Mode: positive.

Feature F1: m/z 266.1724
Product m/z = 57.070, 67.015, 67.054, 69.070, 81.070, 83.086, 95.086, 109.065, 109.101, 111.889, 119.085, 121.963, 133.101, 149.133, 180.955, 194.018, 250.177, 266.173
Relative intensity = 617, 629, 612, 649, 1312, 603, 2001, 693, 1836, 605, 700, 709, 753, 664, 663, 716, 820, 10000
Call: The ion is C13H25NNaO3+. This ion alone may not settle the call. Retention 4.9 min.
Annotated peaks: 266.173 = C13H25NNaO3+ precursor; 149.133 = C11H17+; 133.101 = C10H13+; 119.085 = C9H11+; 109.101 = C8H13+; 109.065 = C7H9O+; 95.086 = C7H11+; 83.086 = C6H11+; 81.070 = C6H9+; 69.070 = C5H9+; 67.054 = C5H7+; 67.015 = C2H4NaO+; 57.070 = C4H9+

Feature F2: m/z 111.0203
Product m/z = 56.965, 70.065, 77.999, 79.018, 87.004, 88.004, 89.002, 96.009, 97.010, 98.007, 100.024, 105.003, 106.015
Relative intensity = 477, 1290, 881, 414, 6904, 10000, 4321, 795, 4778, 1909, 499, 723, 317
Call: Unknown. Retention 5.5 min.

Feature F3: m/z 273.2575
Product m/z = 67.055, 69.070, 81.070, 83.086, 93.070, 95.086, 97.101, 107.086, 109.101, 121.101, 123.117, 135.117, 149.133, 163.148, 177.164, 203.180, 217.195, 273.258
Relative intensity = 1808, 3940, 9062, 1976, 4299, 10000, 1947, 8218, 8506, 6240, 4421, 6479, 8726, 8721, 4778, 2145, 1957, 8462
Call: The ion is C20H33+. Retention 5.7 min.
Annotated peaks: 273.258 = C20H33+ precursor; 217.195 = C16H25+ (C4H8 lost); 203.180 = C15H23+ (C5H10 lost); 177.164 = C13H21+ (C7H12 lost); 163.148 = C12H19+; 149.133 = C11H17+; 135.117 = C10H15+; 123.117 = C9H15+; 121.101 = C9H13+; 109.101 = C8H13+; 107.086 = C8H11+; 97.101 = C7H13+; 95.086 = C7H11+; 93.070 = C7H9+; 83.086 = C6H11+; 81.070 = C6H9+; 69.070 = C5H9+; 67.055 = C5H7+

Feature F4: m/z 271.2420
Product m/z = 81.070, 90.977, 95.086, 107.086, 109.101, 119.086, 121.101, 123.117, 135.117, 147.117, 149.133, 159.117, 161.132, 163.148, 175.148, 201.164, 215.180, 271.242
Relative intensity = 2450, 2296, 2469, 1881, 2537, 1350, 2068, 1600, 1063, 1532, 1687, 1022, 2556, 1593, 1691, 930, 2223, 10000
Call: The ion is C20H31+. Retention 5.5 min.
Annotated peaks: 271.242 = C20H31+ precursor; 215.180 = C16H23+ (C4H8 lost); 201.164 = C15H21+ (C5H10 lost); 175.148 = C13H19+ (C7H12 lost); 163.148 = C12H19+; 161.132 = C12H17+; 159.117 = C12H15+; 149.133 = C11H17+; 147.117 = C11H15+; 135.117 = C10H15+; 123.117 = C9H15+; 121.101 = C9H13+; 119.086 = C9H11+; 109.101 = C8H13+; 107.086 = C8H11+; 95.086 = C7H11+; 81.070 = C6H9+

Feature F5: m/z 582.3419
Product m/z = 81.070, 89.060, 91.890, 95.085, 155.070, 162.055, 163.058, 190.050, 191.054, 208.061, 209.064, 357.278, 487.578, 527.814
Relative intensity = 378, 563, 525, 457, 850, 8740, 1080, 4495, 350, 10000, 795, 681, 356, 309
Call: No annotation. Retention 5.3 min.

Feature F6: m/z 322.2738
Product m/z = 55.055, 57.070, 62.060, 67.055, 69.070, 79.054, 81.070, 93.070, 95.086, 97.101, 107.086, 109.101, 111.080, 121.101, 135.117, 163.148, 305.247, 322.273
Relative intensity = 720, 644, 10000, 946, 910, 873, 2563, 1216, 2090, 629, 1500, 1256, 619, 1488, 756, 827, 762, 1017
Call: Fragments are those of a N-acylethanolamine. Mass fits NAE 18:3, C20H35NO2, as [M+H]+. Retention 5.6 min.
Annotated peaks: 322.273 = C20H36NO2+ precursor; 305.247 = C20H33O2+ (NH3 lost); 163.148 = C12H19+; 135.117 = C10H15+; 121.101 = C9H13+; 111.080 = C7H11O+; 109.101 = C8H13+; 107.086 = C8H11+; 97.101 = C7H13+; 95.086 = C7H11+; 93.070 = C7H9+; 81.070 = C6H9+; 79.054 = C6H7+; 69.070 = C5H9+; 67.055 = C5H7+; 62.060 = C2H8NO+; 57.070 = C4H9+; 55.055 = C4H7+

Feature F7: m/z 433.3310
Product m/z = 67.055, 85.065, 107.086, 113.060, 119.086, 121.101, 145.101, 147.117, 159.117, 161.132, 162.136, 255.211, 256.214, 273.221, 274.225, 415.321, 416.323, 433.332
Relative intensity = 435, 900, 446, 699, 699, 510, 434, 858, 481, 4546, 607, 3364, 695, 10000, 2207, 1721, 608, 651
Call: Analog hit: Tigogenin | CC1CCC2(OC1)OC1CC3C4CCC5CC(O)CCC5(C)C4CCC3(C)C1C2C | [M+H]+ | delta +15.9949 | +O. (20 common, 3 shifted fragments) So [M+H]+ of C27H44O4. The formula is firmer than the structure. Retention 5.7 min.
Annotated peaks: 433.332 = C27H45O4+ precursor; 273.221 = C19H29O+; 255.211 = C19H27+; 161.132 = C12H17+; 159.117 = C12H15+; 147.117 = C11H15+; 145.101 = C11H13+; 121.101 = C9H13+; 119.086 = C9H11+; 107.086 = C8H11+; 85.065 = C5H9O+; 67.055 = C5H7+

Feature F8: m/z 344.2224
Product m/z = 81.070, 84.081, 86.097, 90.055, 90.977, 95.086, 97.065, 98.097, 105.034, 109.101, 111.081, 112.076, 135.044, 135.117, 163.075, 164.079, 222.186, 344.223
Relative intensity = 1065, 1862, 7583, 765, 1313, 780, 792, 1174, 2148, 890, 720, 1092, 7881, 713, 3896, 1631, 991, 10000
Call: Likely formula C21H29NO3 ([M+H]+, ion C21H30NO3+). Class: Benzodioxoles. Retention 5.7 min.
Possible structures for C21H29NO3 [M+H]+ (probability): Piperolein B, O=C(CCCCCCC=Cc1ccc2c(c1)OCO2)N1CCCCC1: 0.30; CC(CCCCC=Cc1ccc2c(c1)OCO2)C(=O)N1CCCCC1 (in silico): 0.03; none of these: 0.67
Annotated peaks: 344.223 = C21H30NO3+ precursor; 222.186 = C14H24NO+; 163.075 = C10H11O2+; 135.117 = C10H15+; 135.044 = C8H7O2+; 112.076 = C6H10NO+; 111.081 = C7H11O+; 109.101 = C8H13+; 105.034 = C7H5O+; 98.097 = C6H12N+; 97.065 = C6H9O+; 95.086 = C7H11+; 90.055 = C3H8NO2+; 86.097 = C5H12N+; 84.081 = C5H10N+; 81.070 = C6H9+

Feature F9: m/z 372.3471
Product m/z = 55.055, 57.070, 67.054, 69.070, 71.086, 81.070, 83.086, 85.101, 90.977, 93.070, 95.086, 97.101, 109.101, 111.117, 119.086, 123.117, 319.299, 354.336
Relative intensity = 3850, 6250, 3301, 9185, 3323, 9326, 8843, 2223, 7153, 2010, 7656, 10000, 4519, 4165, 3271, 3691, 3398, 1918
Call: The ion is C22H46NO3+. Retention 5.7 min.
Annotated peaks: 354.336 = C22H44NO2+ (H2O lost); 319.299 = C22H39O+ (2 H2O + NH3 lost); 123.117 = C9H15+; 119.086 = C9H11+; 111.117 = C8H15+; 109.101 = C8H13+; 97.101 = C7H13+; 95.086 = C7H11+; 93.070 = C7H9+; 85.101 = C6H13+; 83.086 = C6H11+; 81.070 = C6H9+; 71.086 = C5H11+; 69.070 = C5H9+; 67.054 = C5H7+; 57.070 = C4H9+; 55.055 = C4H7+

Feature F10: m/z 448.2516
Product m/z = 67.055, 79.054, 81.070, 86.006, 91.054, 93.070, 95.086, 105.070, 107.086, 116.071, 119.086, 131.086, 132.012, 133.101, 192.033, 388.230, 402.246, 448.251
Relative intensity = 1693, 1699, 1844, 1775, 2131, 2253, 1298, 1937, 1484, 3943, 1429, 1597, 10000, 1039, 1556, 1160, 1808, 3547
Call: Formula only (level 4): C25H37NO4S, [M+H]+. Retention 4.8 min.
Annotated peaks: 448.251 = C25H38NO4S+ precursor; 402.246 = C24H36NO2S+ (CH2O2 lost); 388.230 = C23H34NO2S+ (C2H4O2 lost); 192.033 = C6H10NO4S+; 133.101 = C10H13+; 132.012 = C4H6NO2S+; 131.086 = C10H11+; 119.086 = C9H11+; 116.071 = C5H10NO2+; 107.086 = C8H11+; 105.070 = C8H9+; 95.086 = C7H11+; 93.070 = C7H9+; 91.054 = C7H7+; 86.006 = C3H4NS+; 81.070 = C6H9+; 79.054 = C6H7+; 67.055 = C5H7+

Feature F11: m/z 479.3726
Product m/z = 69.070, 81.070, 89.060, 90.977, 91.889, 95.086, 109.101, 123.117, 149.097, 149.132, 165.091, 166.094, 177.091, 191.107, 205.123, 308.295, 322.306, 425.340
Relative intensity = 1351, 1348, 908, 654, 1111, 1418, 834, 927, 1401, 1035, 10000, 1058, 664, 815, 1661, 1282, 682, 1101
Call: Likely formula C29H50O5 ([M+H]+, ion C29H51O5+). Retention 5.5 min.
Possible structures for C29H50O5 [M+H]+ (probability): Cc1c(C)c2c(c(C)c1O)CCC(C)(CCCC(C)CCCC(C)(O)CCC(O)C(C)(C)O)O2: 0.30; Cc1c(C)c2c(c(C)c1O)CCC(C)(CCCC(CO)CCCC(CO)CCCC(C)CO)O2: 0.12; CCC(O)C(O)CCC(C)(O)CCCC(C)CCCC1(C)CCc2c(C)c(O)c(C)c(C)c2O1: 0.06; none of these: 0.52
Annotated peaks: 425.340 = C29H45O2+ (3 H2O lost); 205.123 = C13H17O2+; 191.107 = C12H15O2+; 177.091 = C11H13O2+; 165.091 = C10H13O2+; 149.132 = C11H17+; 149.097 = C10H13O+; 123.117 = C9H15+; 109.101 = C8H13+; 95.086 = C7H11+; 81.070 = C6H9+; 69.070 = C5H9+

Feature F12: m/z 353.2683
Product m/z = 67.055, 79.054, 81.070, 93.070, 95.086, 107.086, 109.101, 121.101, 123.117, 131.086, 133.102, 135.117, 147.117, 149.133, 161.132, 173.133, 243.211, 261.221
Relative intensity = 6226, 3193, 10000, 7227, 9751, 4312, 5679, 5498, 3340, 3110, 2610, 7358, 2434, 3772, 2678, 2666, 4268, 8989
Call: [M+H]+ of MG 18:3, C21H36O4. Retention 5.0 min.
Annotated peaks: 261.221 = C18H29O+ (C3H8O3 lost); 243.211 = C18H27+; 173.133 = C13H17+; 161.132 = C12H17+; 149.133 = C11H17+; 147.117 = C11H15+; 135.117 = C10H15+; 133.102 = C10H13+; 131.086 = C10H11+; 123.117 = C9H15+; 121.101 = C9H13+; 109.101 = C8H13+; 107.086 = C8H11+; 95.086 = C7H11+; 93.070 = C7H9+; 81.070 = C6H9+; 79.054 = C6H7+; 67.055 = C5H7+

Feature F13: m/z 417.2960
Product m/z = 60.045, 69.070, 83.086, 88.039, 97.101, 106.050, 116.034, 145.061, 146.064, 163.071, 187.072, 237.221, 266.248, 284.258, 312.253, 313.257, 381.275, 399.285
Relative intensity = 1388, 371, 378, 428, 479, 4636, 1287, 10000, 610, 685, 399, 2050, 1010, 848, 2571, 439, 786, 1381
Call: Likely formula C21H40N2O6 ([M+H]+, ion C21H41N2O6+). Class: Carboxylic acids and derivatives. Retention 5.1 min.
Possible structures for C21H40N2O6 [M+H]+ (probability): CCCCCCCCCCCCCC(O)CC(=O)NCC(=O)NC(CO)C(=O)O (in silico): 0.15; CC(C)CCCCCCCCCCC(O)CC(=O)NCC(=O)NC(CO)C(=O)O (in silico): 0.06; none of these: 0.79
Annotated peaks: 399.285 = C21H39N2O5+ (H2O lost); 381.275 = C21H37N2O4+ (2 H2O lost); 312.253 = C18H34NO3+; 284.258 = C17H34NO2+; 266.248 = C17H32NO+; 237.221 = C16H29O+; 163.071 = C5H11N2O4+; 145.061 = C5H9N2O3+; 116.034 = C4H6NO3+; 106.050 = C3H8NO3+; 97.101 = C7H13+; 88.039 = C3H6NO2+; 60.045 = C2H6NO+

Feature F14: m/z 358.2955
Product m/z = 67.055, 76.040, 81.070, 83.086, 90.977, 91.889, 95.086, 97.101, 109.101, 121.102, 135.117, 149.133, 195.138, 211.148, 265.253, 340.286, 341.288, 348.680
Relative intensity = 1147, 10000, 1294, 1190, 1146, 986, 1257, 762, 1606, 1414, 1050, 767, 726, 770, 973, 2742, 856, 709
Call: The ion is C20H40NO4+. Retention 5.3 min.
Annotated peaks: 340.286 = C20H38NO3+ (H2O lost); 265.253 = C18H33O+ (C2H7NO3 lost); 195.138 = C12H19O2+; 149.133 = C11H17+; 135.117 = C10H15+; 121.102 = C9H13+; 109.101 = C8H13+; 97.101 = C7H13+; 95.086 = C7H11+; 83.086 = C6H11+; 81.070 = C6H9+; 76.040 = C2H6NO2+; 67.055 = C5H7+

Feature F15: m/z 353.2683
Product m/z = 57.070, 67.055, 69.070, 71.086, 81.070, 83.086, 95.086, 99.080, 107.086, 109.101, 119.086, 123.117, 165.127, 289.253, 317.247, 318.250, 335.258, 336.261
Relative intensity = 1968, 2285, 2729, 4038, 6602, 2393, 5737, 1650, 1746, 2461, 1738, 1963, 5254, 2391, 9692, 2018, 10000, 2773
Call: Level 3: related to the [M+H-H2O]+ ion of 8-hydroxy-8-(3-octyloxiran-2-yl)octanoic acid, CCCCCCCCC1OC1C(O)CCCCCCC(=O)O, with +C3H4O (+56.0262 Da). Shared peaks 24, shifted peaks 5. That gives C21H37O4+. Treat the relationship as a lead only. Retention 5.7 min.
Annotated peaks: 335.258 = C21H35O3+ (H2O lost); 317.247 = C21H33O2+ (2 H2O lost); 289.253 = C20H33O+ (CH2O2 + H2O lost); 165.127 = C11H17O+; 123.117 = C9H15+; 119.086 = C9H11+; 109.101 = C8H13+; 107.086 = C8H11+; 95.086 = C7H11+; 83.086 = C6H11+; 81.070 = C6H9+; 71.086 = C5H11+; 69.070 = C5H9+; 67.055 = C5H7+; 57.070 = C4H9+

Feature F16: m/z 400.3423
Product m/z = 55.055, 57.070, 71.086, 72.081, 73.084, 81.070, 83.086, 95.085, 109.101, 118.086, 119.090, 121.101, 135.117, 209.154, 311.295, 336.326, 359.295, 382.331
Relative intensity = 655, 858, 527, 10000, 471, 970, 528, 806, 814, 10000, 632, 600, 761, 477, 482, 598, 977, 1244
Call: The ion is C23H46NO4+. Class: Carboxylic acids and derivatives. Retention 5.8 min.
Annotated peaks: 382.331 = C23H44NO3+ (H2O lost); 336.326 = C22H42NO+ (CH2O2 + H2O lost); 311.295 = C20H39O2+ (C3H7NO2 lost); 209.154 = C13H21O2+; 135.117 = C10H15+; 121.101 = C9H13+; 118.086 = C5H12NO2+; 109.101 = C8H13+; 95.085 = C7H11+; 83.086 = C6H11+; 81.070 = C6H9+; 72.081 = C4H10N+; 71.086 = C5H11+; 57.070 = C4H9+; 55.055 = C4H7+

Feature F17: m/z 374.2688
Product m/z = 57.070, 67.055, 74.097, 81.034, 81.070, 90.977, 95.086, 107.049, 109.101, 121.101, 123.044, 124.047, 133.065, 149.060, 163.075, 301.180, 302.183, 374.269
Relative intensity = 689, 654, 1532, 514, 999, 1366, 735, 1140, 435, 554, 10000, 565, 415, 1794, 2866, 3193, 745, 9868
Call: Likely formula C23H35NO3 ([M+H]+, ion C23H36NO3+). Class: Phenols. Retention 5.3 min.
Possible structures for C23H35NO3 [M+H]+ (probability): CC(C)CNC(=O)C=CC=CCCCCCCCCc1ccc(O)c(O)c1 (in silico): 0.20; none of these: 0.80
Annotated peaks: 374.269 = C23H36NO3+ precursor; 301.180 = C19H25O3+ (C4H11N lost); 163.075 = C10H11O2+; 149.060 = C9H9O2+; 133.065 = C9H9O+; 123.044 = C7H7O2+; 121.101 = C9H13+; 109.101 = C8H13+; 107.049 = C7H7O+; 95.086 = C7H11+; 81.070 = C6H9+; 81.034 = C5H5O+; 74.097 = C4H12N+; 67.055 = C5H7+; 57.070 = C4H9+

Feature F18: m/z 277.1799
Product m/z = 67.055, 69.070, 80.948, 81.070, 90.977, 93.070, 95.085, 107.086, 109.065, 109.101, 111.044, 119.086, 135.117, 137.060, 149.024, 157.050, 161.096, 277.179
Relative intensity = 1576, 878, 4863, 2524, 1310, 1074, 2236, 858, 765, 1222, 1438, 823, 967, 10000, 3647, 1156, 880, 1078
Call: The ion is C17H25O3+. Retention 5.3 min.
Possible structures for C17H24O3 [M+H]+ (probability): shogaol, CCCCCC=CC(=O)CCc1ccc(O)c(OC)c1: 0.16; none of these: 0.84
Annotated peaks: 277.179 = C17H25O3+ precursor; 161.096 = C11H13O+; 149.024 = C8H5O3+; 137.060 = C8H9O2+; 135.117 = C10H15+; 119.086 = C9H11+; 111.044 = C6H7O2+; 109.101 = C8H13+; 109.065 = C7H9O+; 107.086 = C8H11+; 95.085 = C7H11+; 93.070 = C7H9+; 81.070 = C6H9+; 69.070 = C5H9+; 67.055 = C5H7+

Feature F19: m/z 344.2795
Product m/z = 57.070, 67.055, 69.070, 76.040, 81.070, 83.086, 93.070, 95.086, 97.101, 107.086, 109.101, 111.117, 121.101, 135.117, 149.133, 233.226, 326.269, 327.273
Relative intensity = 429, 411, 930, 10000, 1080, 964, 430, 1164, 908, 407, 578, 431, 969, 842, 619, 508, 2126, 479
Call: The ion is C19H38NO4+. Retention 5.8 min.
Annotated peaks: 326.269 = C19H36NO3+ (H2O lost); 233.226 = C17H29+; 149.133 = C11H17+; 135.117 = C10H15+; 121.101 = C9H13+; 111.117 = C8H15+; 109.101 = C8H13+; 107.086 = C8H11+; 97.101 = C7H13+; 95.086 = C7H11+; 93.070 = C7H9+; 83.086 = C6H11+; 81.070 = C6H9+; 76.040 = C2H6NO2+; 69.070 = C5H9+; 67.055 = C5H7+; 57.070 = C4H9+

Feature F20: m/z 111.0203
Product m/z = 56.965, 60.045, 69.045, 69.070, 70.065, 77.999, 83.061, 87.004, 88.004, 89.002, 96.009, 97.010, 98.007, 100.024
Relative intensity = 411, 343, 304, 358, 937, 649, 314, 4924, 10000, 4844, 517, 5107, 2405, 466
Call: Not annotated. Retention 5.7 min.

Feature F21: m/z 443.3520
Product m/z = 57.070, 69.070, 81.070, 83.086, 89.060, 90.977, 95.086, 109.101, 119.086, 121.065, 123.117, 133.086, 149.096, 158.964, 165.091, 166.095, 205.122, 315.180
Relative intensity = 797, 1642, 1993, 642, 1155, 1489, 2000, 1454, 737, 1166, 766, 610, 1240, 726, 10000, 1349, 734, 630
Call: The ion is C29H47O3+. Class: Prenol lipids. Retention 5.5 min.
Possible structures (probability): 13'-carboxy-alpha-tocopherol, Cc1c(C)c2c(c(C)c1O)CCC(C)(CCCC(C)CCCC(C)CCCC(C)C(=O)O)O2 as [M+H-H2O]+: 0.14; CC(C)=CCCC(C)=CCCC(C)=CCCC(C)(O)CCc1c(C)c(O)c(C)c(C)c1O as [M+H]+: 0.13; none of these: 0.73
Annotated peaks: 205.122 = C13H17O2+; 165.091 = C10H13O2+; 149.096 = C10H13O+; 123.117 = C9H15+; 121.065 = C8H9O+; 119.086 = C9H11+; 109.101 = C8H13+; 95.086 = C7H11+; 83.086 = C6H11+; 81.070 = C6H9+; 69.070 = C5H9+; 57.070 = C4H9+

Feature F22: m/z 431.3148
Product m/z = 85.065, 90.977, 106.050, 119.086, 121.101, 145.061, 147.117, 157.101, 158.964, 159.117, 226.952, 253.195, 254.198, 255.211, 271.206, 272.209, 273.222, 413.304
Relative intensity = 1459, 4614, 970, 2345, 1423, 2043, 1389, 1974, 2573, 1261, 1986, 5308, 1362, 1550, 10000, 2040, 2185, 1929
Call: Likely formula C27H42O4 ([M+H]+, ion C27H43O4+). Retention 5.5 min.
Annotated peaks: 413.304 = C27H41O3+ (H2O lost); 273.222 = C19H29O+; 271.206 = C19H27O+; 255.211 = C19H27+; 253.195 = C19H25+; 159.117 = C12H15+; 157.101 = C12H13+; 147.117 = C11H15+; 121.101 = C9H13+; 119.086 = C9H11+; 85.065 = C5H9O+

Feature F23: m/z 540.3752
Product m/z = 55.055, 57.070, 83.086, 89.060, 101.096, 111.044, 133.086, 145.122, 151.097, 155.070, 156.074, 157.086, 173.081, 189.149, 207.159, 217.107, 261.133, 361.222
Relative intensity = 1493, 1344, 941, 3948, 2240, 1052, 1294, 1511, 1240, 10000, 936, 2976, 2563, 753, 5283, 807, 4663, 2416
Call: Likely formula C26H50O10 ([M+NH4]+, ion C26H54NO10+). Retention 5.3 min.
Possible structures for C26H50O10 [M+NH4]+ (probability): bis[2-[2-(2-butoxyethoxy)ethoxy]ethyl] hexanedioate, CCCCOCCOCCOCCOC(=O)CCCCC(=O)OCCOCCOCCOCCCC: 0.47; none of these: 0.53
Annotated peaks: 261.133 = C12H21O6+; 217.107 = C10H17O5+; 207.159 = C10H23O4+; 189.149 = C10H21O3+; 173.081 = C8H13O4+; 157.086 = C8H13O3+; 155.070 = C8H11O3+; 151.097 = C6H15O4+; 145.122 = C8H17O2+; 133.086 = C6H13O3+; 111.044 = C6H7O2+; 101.096 = C6H13O+; 89.060 = C4H9O2+; 83.086 = C6H11+; 57.070 = C4H9+; 55.055 = C4H7+

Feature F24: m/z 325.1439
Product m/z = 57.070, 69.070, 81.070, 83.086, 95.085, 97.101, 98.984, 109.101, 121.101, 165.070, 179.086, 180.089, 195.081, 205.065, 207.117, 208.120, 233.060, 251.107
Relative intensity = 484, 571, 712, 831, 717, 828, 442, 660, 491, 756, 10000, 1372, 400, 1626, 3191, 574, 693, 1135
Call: Likely formula C20H20O4 ([M+H]+, ion C20H21O4+). Retention 5.4 min.
Possible structures for C20H20O4 [M+H]+ (probability): ethyl 9-(2-ethoxy-2-oxoethyl)fluorene-9-carboxylate, CCOC(=O)CC1(C(=O)OCC)c2ccccc2-c2ccccc21: 0.30; CCOC(=O)C1(C(=O)OCC)Cc2ccccc2-c2ccccc21 (in silico): 0.08; diethyl 2-(9H-fluoren-9-yl)propanedioate, CCOC(=O)C(C(=O)OCC)C1c2ccccc2-c2ccccc21: 0.07; none of these: 0.55
Annotated peaks: 251.107 = C17H15O2+ (C3H6O2 lost); 207.117 = C16H15+; 205.065 = C15H9O+; 195.081 = C14H11O+; 179.086 = C14H11+; 165.070 = C13H9+; 121.101 = C9H13+; 109.101 = C8H13+; 97.101 = C7H13+; 95.085 = C7H11+; 83.086 = C6H11+; 81.070 = C6H9+; 69.070 = C5H9+; 57.070 = C4H9+

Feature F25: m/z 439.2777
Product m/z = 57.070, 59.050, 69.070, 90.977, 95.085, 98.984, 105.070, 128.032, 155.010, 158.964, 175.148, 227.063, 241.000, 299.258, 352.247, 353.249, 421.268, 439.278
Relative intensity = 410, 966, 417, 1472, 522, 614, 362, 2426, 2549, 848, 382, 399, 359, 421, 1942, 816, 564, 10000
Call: Likely formula C21H40N2O6 ([M+Na]+, ion C21H40N2NaO6+). Retention 5.1 min.
Annotated peaks: 439.278 = C21H40N2NaO6+ precursor; 421.268 = C21H38N2NaO5+ (H2O lost); 352.247 = C18H35NNaO4+ (C3H5NO2 lost); 299.258 = C18H35O3+; 227.063 = C7H12N2NaO5+; 175.148 = C13H19+; 128.032 = C3H7NNaO3+; 105.070 = C8H9+; 95.085 = C7H11+; 69.070 = C5H9+; 59.050 = C3H7O+; 57.070 = C4H9+

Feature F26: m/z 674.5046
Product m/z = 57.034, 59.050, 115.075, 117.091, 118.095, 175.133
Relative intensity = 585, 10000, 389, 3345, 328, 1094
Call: Best structure, with high confidence: PPG (11), CC(O)COC(C)COC(C)COC(C)COC(C)COC(C)COC(C)COC(C)COC(C)COC(C)COC(C)CO (C33H68O12, [M+NH4]+). Class: Organooxygen compounds. Retention 4.7 min.
Possible structures for C33H68O12 [M+NH4]+ (probability): PPG (11), CC(O)COC(C)COC(C)COC(C)COC(C)COC(C)COC(C)COC(C)COC(C)COC(C)COC(C)CO: 0.94; none of these: 0.06
Annotated peaks: 175.133 = C9H19O3+; 117.091 = C6H13O2+; 59.050 = C3H7O+; 57.034 = C3H5O+

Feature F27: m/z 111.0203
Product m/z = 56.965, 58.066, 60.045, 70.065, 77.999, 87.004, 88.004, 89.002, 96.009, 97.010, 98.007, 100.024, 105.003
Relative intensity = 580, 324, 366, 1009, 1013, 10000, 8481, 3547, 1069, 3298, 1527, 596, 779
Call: Unassigned. Retention 5.3 min.

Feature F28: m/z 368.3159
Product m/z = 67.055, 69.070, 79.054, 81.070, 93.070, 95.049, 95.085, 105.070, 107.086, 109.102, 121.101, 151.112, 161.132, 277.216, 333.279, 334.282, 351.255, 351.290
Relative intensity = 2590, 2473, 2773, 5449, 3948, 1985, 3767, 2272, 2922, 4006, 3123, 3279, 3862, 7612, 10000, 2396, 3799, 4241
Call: Likely formula C22H38O3 ([M+NH4]+, ion C22H42NO3+). Retention 5.3 min.
Annotated peaks: 351.290 = C22H39O3+ (NH3 lost); 333.279 = C22H37O2+ (H2O + NH3 lost); 161.132 = C12H17+; 151.112 = C10H15O+; 121.101 = C9H13+; 109.102 = C8H13+; 107.086 = C8H11+; 105.070 = C8H9+; 95.085 = C7H11+; 95.049 = C6H7O+; 93.070 = C7H9+; 81.070 = C6H9+; 79.054 = C6H7+; 69.070 = C5H9+; 67.055 = C5H7+

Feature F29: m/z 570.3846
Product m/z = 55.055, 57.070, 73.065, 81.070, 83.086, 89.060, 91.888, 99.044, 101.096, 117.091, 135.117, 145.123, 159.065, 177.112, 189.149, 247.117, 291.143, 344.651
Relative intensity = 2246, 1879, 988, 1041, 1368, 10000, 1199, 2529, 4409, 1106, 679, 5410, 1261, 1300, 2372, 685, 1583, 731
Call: Likely formula C27H52O11 ([M+NH4]+, ion C27H56NO11+). Retention 5.2 min.
Possible structures for C27H52O11 [M+NH4]+ (probability): CCCCOCCOCCOCCOCCOC(=O)CCCC(=O)OCCOCCOCCOCCCC (in silico): 0.13; none of these: 0.87
Annotated peaks: 291.143 = C13H23O7+; 247.117 = C11H19O6+; 189.149 = C10H21O3+; 177.112 = C8H17O4+; 159.065 = C7H11O4+; 145.123 = C8H17O2+; 135.117 = C10H15+; 117.091 = C6H13O2+; 101.096 = C6H13O+; 99.044 = C5H7O2+; 89.060 = C4H9O2+; 83.086 = C6H11+; 81.070 = C6H9+; 73.065 = C4H9O+; 57.070 = C4H9+; 55.055 = C4H7+

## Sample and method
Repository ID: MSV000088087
